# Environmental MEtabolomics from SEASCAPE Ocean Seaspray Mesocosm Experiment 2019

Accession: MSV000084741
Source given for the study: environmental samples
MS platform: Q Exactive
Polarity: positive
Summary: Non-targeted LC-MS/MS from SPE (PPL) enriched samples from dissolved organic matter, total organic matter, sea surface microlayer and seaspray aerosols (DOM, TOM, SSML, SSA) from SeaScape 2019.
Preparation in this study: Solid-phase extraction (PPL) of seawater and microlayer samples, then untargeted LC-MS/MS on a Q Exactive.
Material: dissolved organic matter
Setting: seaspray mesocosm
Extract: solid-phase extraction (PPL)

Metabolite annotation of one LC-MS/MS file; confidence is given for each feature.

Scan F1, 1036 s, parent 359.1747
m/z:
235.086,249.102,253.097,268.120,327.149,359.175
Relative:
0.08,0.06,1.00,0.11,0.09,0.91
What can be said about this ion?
Likely formula C23H22N2O2 ([M+H]+, ion C23H23N2O2+). Confidence 0.88.
Peak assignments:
- 359.175 C23H23N2O2+ (precursor)
- 327.149 C22H19N2O+ loss of CH4O
- 268.120 C16H16N2O2+•
- 253.097 C15H13N2O2+
- 249.102 C16H13N2O+
- 235.086 C15H11N2O+

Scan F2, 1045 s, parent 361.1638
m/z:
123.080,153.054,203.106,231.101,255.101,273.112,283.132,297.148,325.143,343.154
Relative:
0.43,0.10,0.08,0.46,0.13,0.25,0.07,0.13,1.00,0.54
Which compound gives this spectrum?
The ion is C20H25O6+. Confidence 1.00.
Peak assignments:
- 343.154 C20H23O5+ loss of H2O
- 325.143 C20H21O4+ loss of 2 H2O
- 297.148 C19H21O3+ loss of CH2O2 + H2O
- 283.132 C18H19O3+ loss of C2H6O3
- 273.112 C16H17O4+ loss of C4H8O2
- 255.101 C16H15O3+
- 231.101 C14H15O3+
- 203.106 C13H15O2+
- 153.054 C8H9O3+
- 123.080 C8H11O+

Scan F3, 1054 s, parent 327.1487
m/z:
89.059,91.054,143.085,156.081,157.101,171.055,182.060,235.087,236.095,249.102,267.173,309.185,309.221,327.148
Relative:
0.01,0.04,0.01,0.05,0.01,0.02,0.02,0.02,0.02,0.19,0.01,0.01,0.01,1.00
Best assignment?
Likely formula C22H18N2O ([M+H]+, ion C22H19N2O+). Confidence 0.91.
Peak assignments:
- 327.148 C22H19N2O+ (precursor)
- 249.102 C16H13N2O+ loss of C6H6
- 236.095 C15H12N2O+•
- 235.087 C15H11N2O+ loss of C7H8
- 182.060 C12H8NO+
- 171.055 C10H7N2O+
- 157.101 C12H13+
- 156.081 C11H10N+
- 143.085 C11H11+
- 91.054 C7H7+

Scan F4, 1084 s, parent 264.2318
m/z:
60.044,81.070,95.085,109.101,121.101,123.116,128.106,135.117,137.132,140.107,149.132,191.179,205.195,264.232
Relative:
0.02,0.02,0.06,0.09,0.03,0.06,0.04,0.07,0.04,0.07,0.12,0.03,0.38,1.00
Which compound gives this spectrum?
Likely formula C17H29NO ([M+H]+, ion C17H30NO+). Confidence 0.91.
Peak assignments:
- 264.232 C17H30NO+ (precursor)
- 205.195 C15H25+ loss of C2H5NO
- 191.179 C14H23+ loss of C3H7NO
- 149.132 C11H17+
- 140.107 C8H14NO+
- 137.132 C10H17+
- 135.117 C10H15+
- 128.106 C7H14NO+
- 123.116 C9H15+
- 121.101 C9H13+
- 109.101 C8H13+
- 95.085 C7H11+
- 81.070 C6H9+
- 60.044 C2H6NO+
Candidates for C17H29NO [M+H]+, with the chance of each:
- N-[(2E,6E)-3,7,11-trimethyldodeca-2,6,10-trienyl]acetamide, CC(=O)NCC=C(C)CCC=C(C)CCC=C(C)C 0.41
- other 0.59

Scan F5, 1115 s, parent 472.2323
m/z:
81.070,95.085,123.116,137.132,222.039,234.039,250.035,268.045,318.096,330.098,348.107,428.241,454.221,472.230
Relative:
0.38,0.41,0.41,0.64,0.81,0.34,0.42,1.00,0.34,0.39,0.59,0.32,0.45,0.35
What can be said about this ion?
Likely formula C26H33NO7 ([M+H]+, ion C26H34NO7+). Confidence 0.95.
Peak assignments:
- 472.230 C26H34NO7+ (precursor)
- 454.221 C26H32NO6+ loss of H2O
- 428.241 C25H34NO5+ loss of CO2
- 348.107 C17H18NO7+
- 318.096 C16H16NO6+
- 268.045 C11H10NO7+
- 250.035 C11H8NO6+
- 234.039 C11H8NO5+
- 222.039 C10H8NO5+
- 137.132 C10H17+
- 123.116 C9H15+
- 95.085 C7H11+
- 81.070 C6H9+

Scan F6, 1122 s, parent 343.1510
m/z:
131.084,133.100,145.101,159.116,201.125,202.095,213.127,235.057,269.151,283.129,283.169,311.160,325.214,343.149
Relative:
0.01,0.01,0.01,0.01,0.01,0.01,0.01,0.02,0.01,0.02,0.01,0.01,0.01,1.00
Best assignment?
The ion is C18H24NaO5+. Confidence 0.90.
Peak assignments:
- 343.149 C18H24NaO5+ (precursor)
- 283.129 C16H20NaO3+ loss of C2H4O2
- 269.151 C16H22NaO2+ loss of C2H2O3
- 235.057 C10H12NaO5+
- 213.127 C15H17O+
- 202.095 C11H15NaO2+•
- 201.125 C12H18NaO+
- 159.116 C12H15+
- 145.101 C11H13+
- 133.100 C10H13+

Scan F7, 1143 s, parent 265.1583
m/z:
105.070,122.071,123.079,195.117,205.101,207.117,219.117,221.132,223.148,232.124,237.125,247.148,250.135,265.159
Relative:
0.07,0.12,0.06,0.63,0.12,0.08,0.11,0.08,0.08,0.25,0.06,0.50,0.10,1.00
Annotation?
The ion is C19H21O+. Confidence 0.97.
Peak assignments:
- 265.159 C19H21O+ (precursor)
- 250.135 C18H18O+•
- 247.148 C19H19+ loss of H2O
- 232.124 C18H16+•
- 223.148 C17H19+ loss of C2H2O
- 221.132 C17H17+ loss of C2H4O
- 207.117 C16H15+ loss of C3H6O
- 205.101 C16H13+ loss of C3H8O
- 195.117 C15H15+ loss of C4H6O
- 105.070 C8H9+

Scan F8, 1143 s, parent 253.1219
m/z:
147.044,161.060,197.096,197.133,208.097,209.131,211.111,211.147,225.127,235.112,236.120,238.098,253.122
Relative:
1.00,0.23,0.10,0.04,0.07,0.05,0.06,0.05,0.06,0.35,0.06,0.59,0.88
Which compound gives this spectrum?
The ion is C17H17O2+. Confidence 0.99.
Peak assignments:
- 253.122 C17H17O2+ (precursor)
- 238.098 C16H14O2+•
- 235.112 C17H15O+ loss of H2O
- 225.127 C16H17O+ loss of CO
- 211.111 C15H15O+ loss of C2H2O
- 209.131 C16H17+ loss of CO2
- 197.133 C15H17+ loss of C2O2
- 197.096 C14H13O+ loss of C3H4O
- 161.060 C10H9O2+ loss of C7H8
- 147.044 C9H7O2+

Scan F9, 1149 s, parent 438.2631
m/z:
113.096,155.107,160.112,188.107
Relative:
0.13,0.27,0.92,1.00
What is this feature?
Ion formula probably C27H36NO4+. Confidence 0.66.
Peak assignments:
- 188.107 C12H14NO+
- 160.112 C11H14N+
- 155.107 C9H15O2+
- 113.096 C7H13O+

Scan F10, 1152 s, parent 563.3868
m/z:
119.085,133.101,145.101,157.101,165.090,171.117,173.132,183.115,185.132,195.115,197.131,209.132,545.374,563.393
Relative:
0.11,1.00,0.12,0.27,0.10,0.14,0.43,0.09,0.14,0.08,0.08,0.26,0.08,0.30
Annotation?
Likely formula C40H50O2 ([M+H]+, ion C40H51O2+). Confidence 0.91.
Peak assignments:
- 563.393 C40H51O2+ (precursor)
- 209.132 C16H17+
- 197.131 C15H17+
- 195.115 C15H15+
- 185.132 C14H17+
- 173.132 C13H17+
- 171.117 C13H15+
- 165.090 C10H13O2+
- 157.101 C12H13+
- 145.101 C11H13+
- 133.101 C10H13+
- 119.085 C9H11+

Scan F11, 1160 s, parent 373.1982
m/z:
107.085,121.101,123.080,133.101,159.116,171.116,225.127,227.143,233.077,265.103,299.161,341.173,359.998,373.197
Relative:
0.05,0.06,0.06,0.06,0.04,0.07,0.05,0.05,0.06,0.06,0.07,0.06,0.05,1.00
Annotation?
The ion is C20H30NaO5+. Confidence 0.95.
Peak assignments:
- 373.197 C20H30NaO5+ (precursor)
- 299.161 C17H24NaO3+ loss of C3H6O2
- 233.077 C11H14NaO4+
- 227.143 C16H19O+
- 171.116 C13H15+
- 159.116 C12H15+
- 133.101 C10H13+
- 123.080 C8H11O+
- 121.101 C9H13+
- 107.085 C8H11+

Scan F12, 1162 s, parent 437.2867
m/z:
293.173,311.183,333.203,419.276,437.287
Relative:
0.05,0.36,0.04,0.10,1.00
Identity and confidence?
Likely formula C23H42O6 ([M+Na]+, ion C23H42NaO6+). Confidence 0.95.
Peak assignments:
- 437.287 C23H42NaO6+ (precursor)
- 419.276 C23H40NaO5+ loss of H2O
- 333.203 C18H30NaO4+
- 311.183 C15H28NaO5+
Candidates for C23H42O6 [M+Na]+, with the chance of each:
- CC(C)CC1OC(=O)C(C)C(O)C(C)C(O)C(C)CC(C)C(=O)C(C)C(O)C1C 0.10
- CCC1OC(=O)C(C)C(C)C(C)C(C)C(C)(O)CC(C)C(=O)C(C)C(O)C1(C)O 0.05
- CCC(C)C1OC(=O)C(C)C(O)C(C)C(O)C(C)CC(C)C(=O)C(C)C(O)C1C 0.03
- other 0.82

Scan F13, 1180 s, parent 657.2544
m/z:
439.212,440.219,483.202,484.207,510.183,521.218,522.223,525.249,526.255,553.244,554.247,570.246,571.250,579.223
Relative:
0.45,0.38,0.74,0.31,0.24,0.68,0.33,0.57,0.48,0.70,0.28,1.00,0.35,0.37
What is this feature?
Likely formula C35H36N4O9 ([M+H]+, ion C35H37N4O9+). Confidence 0.96.
Peak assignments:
- 579.223 C33H31N4O6+ loss of C2H6O3
- 570.246 C34H36NO7+ loss of CHN3O2
- 553.244 C32H33N4O5+
- 526.255 C31H34N4O4+•
- 521.218 C31H29N4O4+
- 483.202 C28H27N4O4+
- 439.212 C27H27N4O2+

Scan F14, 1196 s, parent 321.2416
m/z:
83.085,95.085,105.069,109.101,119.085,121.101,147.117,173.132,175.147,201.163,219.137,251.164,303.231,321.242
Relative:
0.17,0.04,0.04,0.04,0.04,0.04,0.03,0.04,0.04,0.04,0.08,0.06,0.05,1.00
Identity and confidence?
The ion is C20H33O3+. Confidence 1.00.
Peak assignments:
- 321.242 C20H33O3+ (precursor)
- 303.231 C20H31O2+ loss of H2O
- 251.164 C15H23O3+ loss of C5H10
- 219.137 C14H19O2+
- 201.163 C15H21+
- 175.147 C13H19+
- 173.132 C13H17+
- 147.117 C11H15+
- 121.101 C9H13+
- 119.085 C9H11+
- 109.101 C8H13+
- 105.069 C8H9+
- 95.085 C7H11+
- 83.085 C6H11+

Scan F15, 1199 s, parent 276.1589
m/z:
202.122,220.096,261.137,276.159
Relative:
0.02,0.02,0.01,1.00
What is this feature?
The ion is C16H22NO3+. Confidence 0.99.
Peak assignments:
- 276.159 C16H22NO3+ (precursor)
- 220.096 C12H14NO3+ loss of C4H8
- 202.122 C13H16NO+ loss of C3H6O2

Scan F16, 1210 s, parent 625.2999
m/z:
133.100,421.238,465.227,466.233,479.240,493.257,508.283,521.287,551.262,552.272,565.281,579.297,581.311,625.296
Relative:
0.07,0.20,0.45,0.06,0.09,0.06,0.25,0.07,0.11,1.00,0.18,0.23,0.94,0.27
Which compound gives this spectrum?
Likely formula C36H40N4O6 ([M+H]+, ion C36H41N4O6+). Class: Tetrapyrroles and derivatives. Confidence 0.95.
Peak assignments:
- 625.296 C36H41N4O6+ (precursor)
- 581.311 C35H41N4O4+ loss of CO2
- 579.297 C35H39N4O4+ loss of CH2O2
- 552.272 C35H38NO5+ loss of CH3N3O
- 551.262 C33H35N4O4+ loss of C3H6O2
- 508.283 C34H38NO3+
- 421.238 C28H29N4+
- 133.100 C10H13+
Candidates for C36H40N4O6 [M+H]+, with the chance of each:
- C=Cc1c(C)c2cc3nc(c(CC(=O)OC)c4nc(cc5[nH]c(cc1[nH]2)c(C)c5CC)C(C)=C4C(=O)O)C(CCC(=O)OC)C3C 0.22
- other 0.78

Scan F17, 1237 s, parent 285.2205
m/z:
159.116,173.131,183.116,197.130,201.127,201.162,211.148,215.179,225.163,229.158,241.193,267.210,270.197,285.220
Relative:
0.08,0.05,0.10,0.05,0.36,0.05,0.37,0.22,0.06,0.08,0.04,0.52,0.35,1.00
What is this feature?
The ion is C20H29O+. Confidence 1.00.
Peak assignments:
- 285.220 C20H29O+ (precursor)
- 270.197 C19H26O+•
- 267.210 C20H27+ loss of H2O
- 229.158 C16H21O+ loss of C4H8
- 225.163 C17H21+ loss of C3H8O
- 215.179 C16H23+ loss of C4H6O
- 211.148 C16H19+ loss of C4H10O
- 201.127 C14H17O+ loss of C6H12
- 183.116 C14H15+
- 173.131 C13H17+
- 159.116 C12H15+

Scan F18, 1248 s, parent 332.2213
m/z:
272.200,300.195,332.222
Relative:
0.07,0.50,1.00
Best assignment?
The ion is C20H30NO3+. Confidence 1.00.
Peak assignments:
- 332.222 C20H30NO3+ (precursor)
- 300.195 C19H26NO2+ loss of CH4O
- 272.200 C18H26NO+ loss of C2H4O2

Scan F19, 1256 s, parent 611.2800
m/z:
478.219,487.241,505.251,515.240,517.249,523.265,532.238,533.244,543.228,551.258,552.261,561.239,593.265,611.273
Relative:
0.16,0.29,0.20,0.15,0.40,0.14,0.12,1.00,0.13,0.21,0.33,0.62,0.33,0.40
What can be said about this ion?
Formula only (level 4): C29H33F3N10O2, [M+H]+.
Peak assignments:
- 611.273 C29H34F3N10O2+ (precursor)
- 561.239 C28H29F2N9O2+•
- 552.261 C27H32F2N9O2+ loss of C2H2FN
- 551.258 C27H30F3N10+ loss of C2H4O2
- 543.228 C28H27F2N9O+•
- 517.249 C27H29F2N9+•
- 515.240 C26H28FN10O+ loss of C3H6F2O

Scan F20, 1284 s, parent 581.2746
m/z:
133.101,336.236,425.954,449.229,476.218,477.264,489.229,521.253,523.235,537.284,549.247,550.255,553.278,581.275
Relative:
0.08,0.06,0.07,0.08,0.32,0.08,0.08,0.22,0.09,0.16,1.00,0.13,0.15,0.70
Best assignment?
Likely formula C34H36N4O5 ([M+H]+, ion C34H37N4O5+). Confidence 0.92.
Peak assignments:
- 581.275 C34H37N4O5+ (precursor)
- 553.278 C33H37N4O4+ loss of CO
- 550.255 C33H34N4O4+•
- 549.247 C33H33N4O4+ loss of CH4O
- 537.284 C33H37N4O3+ loss of CO2
- 521.253 C32H33N4O3+ loss of C2H4O2
- 477.264 C31H33N4O+
- 476.218 C27H30N3O5+
- 133.101 C10H13+
Candidates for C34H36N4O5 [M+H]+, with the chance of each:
- C=CC1=C(C)c2cc3nc(c4c5[nH]c(cc6[nH]c(cc1n2)C(C)C6CC)c(C)c5C(=O)OC4=O)C(CCC(=O)OC)C3C 0.33
- other 0.67

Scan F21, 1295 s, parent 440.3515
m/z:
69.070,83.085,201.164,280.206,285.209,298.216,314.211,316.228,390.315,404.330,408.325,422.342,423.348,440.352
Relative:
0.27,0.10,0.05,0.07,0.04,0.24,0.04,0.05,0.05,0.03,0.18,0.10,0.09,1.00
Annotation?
The ion is C29H46NO2+. Confidence 0.93.
Peak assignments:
- 440.352 C29H46NO2+ (precursor)
- 423.348 C29H45NO+•
- 422.342 C29H44NO+ loss of H2O
- 408.325 C28H42NO+ loss of CH4O
- 404.330 C29H42N+ loss of 2 H2O
- 390.315 C28H40N+ loss of CH6O2
- 314.211 C20H28NO2+
- 298.216 C20H28NO+
- 285.209 C19H27NO+•
- 280.206 C20H26N+
- 201.164 C15H21+
- 83.085 C6H11+
- 69.070 C5H9+

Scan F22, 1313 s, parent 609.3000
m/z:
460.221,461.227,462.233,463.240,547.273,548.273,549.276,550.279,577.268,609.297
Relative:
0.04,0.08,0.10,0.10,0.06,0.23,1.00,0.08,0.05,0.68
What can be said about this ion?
Not annotated.

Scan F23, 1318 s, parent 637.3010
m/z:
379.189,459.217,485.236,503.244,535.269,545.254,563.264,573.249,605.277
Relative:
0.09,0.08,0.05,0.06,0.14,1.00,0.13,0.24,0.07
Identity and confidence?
Likely formula C37H40N4O6 ([M+H]+, ion C37H41N4O6+). Class: Tetrapyrroles and derivatives. Confidence 0.97.
Peak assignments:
- 573.249 C35H33N4O4+ loss of C2H8O2
- 563.264 C34H35N4O4+ loss of C3H6O2
- 545.254 C34H33N4O3+ loss of C3H8O3
- 535.269 C33H35N4O3+
- 379.189 C24H27O4+
Candidates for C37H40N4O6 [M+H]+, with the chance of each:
- C=Cc1c(C)c2cc3nc(c(CC(=O)OC)c4[nH]c(cc5nc(cc1[nH]2)C(C)=C5CC)c(C)c4C(=O)OC)C(CCC(=O)OC)=C3C (in silico) 0.08
- C=Cc1cc2cc3[nH]c(cc4nc(cc5nc(cc1[nH]2)C(C)=C5CCC(=O)OC)C(CCC(=O)OC)=C4C)c(C)c3CCC(=O)OC 0.03
- other 0.89

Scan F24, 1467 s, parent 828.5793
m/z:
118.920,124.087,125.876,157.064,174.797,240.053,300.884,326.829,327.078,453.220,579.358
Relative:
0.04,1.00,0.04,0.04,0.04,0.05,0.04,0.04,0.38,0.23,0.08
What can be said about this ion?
No confident match or formula.

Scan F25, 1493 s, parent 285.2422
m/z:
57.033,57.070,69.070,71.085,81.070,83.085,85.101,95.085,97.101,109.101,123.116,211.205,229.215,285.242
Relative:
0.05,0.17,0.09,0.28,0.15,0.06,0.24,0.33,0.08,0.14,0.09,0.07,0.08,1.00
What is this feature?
The ion is C17H33O3+. Class: Glycerolipids. Confidence 1.00.
Peak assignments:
- 285.242 C17H33O3+ (precursor)
- 229.215 C14H29O2+ loss of C3H4O
- 211.205 C14H27O+ loss of C3H6O2
- 123.116 C9H15+
- 109.101 C8H13+
- 97.101 C7H13+
- 95.085 C7H11+
- 85.101 C6H13+
- 83.085 C6H11+
- 81.070 C6H9+
- 71.085 C5H11+
- 69.070 C5H9+
- 57.070 C4H9+
- 57.033 C3H5O+
